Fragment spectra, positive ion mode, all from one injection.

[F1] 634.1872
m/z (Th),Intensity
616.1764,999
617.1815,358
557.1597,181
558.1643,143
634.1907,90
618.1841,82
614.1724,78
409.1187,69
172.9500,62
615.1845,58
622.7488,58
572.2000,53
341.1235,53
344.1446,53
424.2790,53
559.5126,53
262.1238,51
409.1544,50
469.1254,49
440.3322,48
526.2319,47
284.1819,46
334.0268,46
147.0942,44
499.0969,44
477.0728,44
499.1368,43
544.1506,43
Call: C29H35BrF2N5O4+ fits the precursor and fragments; [M+H]+ of C29H34BrF2N5O4. Structure not assigned. Observed at 8.9 min.
Annotated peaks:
- 616.1764 C29H33BrF2N5O3+
- 614.1724 C29H34BrFN5O4+
- 424.2790 C26H35FN3O+
- 172.9500 C2H4BrF2N2+
- 147.0942 C6H12FN2O+

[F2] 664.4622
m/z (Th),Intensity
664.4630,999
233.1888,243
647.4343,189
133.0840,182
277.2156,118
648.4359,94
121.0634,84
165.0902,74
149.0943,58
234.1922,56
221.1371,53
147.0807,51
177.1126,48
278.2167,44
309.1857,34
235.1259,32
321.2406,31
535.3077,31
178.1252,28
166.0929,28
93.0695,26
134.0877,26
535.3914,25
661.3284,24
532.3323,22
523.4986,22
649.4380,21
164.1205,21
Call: Composition C34H66NO11+; not identified further. (p = 0.99). Observed at 9.7 min.
Annotated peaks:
- 664.4630 C34H66NO11+ (precursor)
- 647.4343 C34H63O11+
- 535.3077 C26H47O11+
- 321.2406 C20H33O3+
- 309.1857 C21H25O2+
- 277.2156 C18H29O2+
- 233.1888 C16H25O+
- 221.1371 C10H21O5+
- 177.1126 C8H17O4+
- 165.0902 C10H13O2+
- 149.0943 C10H13O+
- 147.0807 C10H11O+
- 133.0840 C6H13O3+
- 121.0634 C8H9O+
- 93.0695 C7H9+

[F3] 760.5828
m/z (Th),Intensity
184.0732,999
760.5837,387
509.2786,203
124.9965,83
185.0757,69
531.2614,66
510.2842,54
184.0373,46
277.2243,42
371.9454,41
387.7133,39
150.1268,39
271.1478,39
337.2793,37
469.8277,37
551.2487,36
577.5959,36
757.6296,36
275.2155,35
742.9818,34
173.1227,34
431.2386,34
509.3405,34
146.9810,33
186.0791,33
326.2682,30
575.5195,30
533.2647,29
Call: Lipid PC 34:1 (C42H82NO8P, [M+H]+); chains and positions are not fixed. (p = 0.94). Observed at 11.7 min.

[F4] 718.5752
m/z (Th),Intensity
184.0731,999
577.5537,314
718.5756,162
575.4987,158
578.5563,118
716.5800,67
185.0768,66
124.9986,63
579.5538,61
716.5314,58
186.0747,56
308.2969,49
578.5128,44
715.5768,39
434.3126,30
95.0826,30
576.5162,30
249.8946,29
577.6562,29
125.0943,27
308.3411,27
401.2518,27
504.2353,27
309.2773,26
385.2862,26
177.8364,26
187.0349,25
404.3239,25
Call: Composition C40H81NO7P+; not identified further. Likely class: Glycerophospholipids. (p = 0.94). Observed at 12.4 min.
Annotated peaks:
- 718.5756 C40H81NO7P+ (precursor)
- 578.5128 C36H68NO4+
- 577.5537 C38H73O3+
- 308.2969 C20H38NO+
- 124.9986 C2H6O4P+

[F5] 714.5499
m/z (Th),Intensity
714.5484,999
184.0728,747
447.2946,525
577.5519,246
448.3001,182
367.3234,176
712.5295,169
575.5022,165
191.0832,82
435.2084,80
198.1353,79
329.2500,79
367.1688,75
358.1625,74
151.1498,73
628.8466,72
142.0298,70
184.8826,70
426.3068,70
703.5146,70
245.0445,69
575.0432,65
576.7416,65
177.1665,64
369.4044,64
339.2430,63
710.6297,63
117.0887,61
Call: Lipid: PC O-32:3 (C40H76NO7P, [M+H]+). Observed at 13.2 min.
Annotated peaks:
- 714.5484 C40H77NO7P+ (precursor)
- 575.5022 C37H67O4+
- 369.4044 C25H53O+
- 329.2500 C22H33O2+
- 184.0728 C5H15NO4P+

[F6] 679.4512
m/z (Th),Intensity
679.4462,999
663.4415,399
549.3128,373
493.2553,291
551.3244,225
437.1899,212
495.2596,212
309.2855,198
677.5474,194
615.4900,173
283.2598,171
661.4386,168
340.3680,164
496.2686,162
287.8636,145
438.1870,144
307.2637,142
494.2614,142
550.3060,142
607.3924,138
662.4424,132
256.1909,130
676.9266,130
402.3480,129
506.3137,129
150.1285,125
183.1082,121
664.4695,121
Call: Formula C37H55FN8O3 ([M+H]+), rings plus double bonds: 14. No structure assigned. Observed at 14.1 min.
Annotated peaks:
- 679.4462 C37H56FN8O3+ (precursor)
- 661.4386 C37H54FN8O2+
- 607.3924 C33H48FN8O2+
- 549.3128 C29H38FN8O2+
- 496.2686 C27H35FN5O3+
- 495.2596 C25H32FN8O2+
- 493.2553 C28H34FN4O3+
- 340.3680 C21H46N3+
- 309.2855 C12H34FN8+

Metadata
Source given for the study: mixed oral bacterial isolates
Mass spectrometer: maXis
Material: biofilm extract
Data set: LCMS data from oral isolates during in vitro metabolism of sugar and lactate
